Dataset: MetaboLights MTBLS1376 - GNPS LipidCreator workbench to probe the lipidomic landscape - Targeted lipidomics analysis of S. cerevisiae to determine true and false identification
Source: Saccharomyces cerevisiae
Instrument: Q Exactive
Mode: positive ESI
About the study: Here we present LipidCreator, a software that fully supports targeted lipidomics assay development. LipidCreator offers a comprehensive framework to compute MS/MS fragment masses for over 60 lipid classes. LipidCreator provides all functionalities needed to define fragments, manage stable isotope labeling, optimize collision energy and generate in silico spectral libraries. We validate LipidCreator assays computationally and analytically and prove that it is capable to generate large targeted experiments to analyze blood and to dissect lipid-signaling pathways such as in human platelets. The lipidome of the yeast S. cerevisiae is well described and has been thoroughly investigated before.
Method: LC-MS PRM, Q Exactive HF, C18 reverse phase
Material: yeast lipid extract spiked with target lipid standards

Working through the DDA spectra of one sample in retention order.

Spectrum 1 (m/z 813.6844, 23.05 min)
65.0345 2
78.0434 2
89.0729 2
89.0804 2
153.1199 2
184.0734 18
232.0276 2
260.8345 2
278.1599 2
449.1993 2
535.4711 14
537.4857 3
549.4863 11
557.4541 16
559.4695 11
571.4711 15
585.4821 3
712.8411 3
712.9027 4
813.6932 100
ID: sphingomyelin; SM 42:2;O2; C47H93N2O6P; [M+H]+. Only the total of carbons and double bonds is known.
Assigned peaks: 184.0734 = C5H15NO4P+; 813.6932 = C47H94N2O6P+ (precursor)

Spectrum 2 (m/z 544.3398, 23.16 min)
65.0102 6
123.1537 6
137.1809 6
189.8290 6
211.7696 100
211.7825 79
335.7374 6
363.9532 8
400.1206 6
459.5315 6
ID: Unknown.

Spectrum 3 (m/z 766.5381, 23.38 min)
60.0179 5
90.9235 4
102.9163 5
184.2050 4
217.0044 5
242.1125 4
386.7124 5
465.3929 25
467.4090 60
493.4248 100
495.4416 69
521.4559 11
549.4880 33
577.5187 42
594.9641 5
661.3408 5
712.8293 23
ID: Unassigned.

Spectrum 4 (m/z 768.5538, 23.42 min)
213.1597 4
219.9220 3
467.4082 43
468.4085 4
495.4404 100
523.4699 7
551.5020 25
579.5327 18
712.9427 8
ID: No confident match or formula.

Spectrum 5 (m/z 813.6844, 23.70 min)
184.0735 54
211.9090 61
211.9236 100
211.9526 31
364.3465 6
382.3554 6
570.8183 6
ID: [M+H]+ of SM 42:2;O2, C47H93N2O6P (rule-based lipid annotation).
Assigned peaks: 184.0735 = C5H15NO4P+

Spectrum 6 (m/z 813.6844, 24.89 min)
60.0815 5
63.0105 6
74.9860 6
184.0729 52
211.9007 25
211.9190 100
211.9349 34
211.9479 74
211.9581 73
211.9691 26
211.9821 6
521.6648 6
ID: sphingomyelin; SM 42:2;O2; C47H93N2O6P; [M+H]+. Sum composition; the individual chains are not resolved.
Assigned peaks: 60.0815 = C3H10N+; 184.0729 = C5H15NO4P+
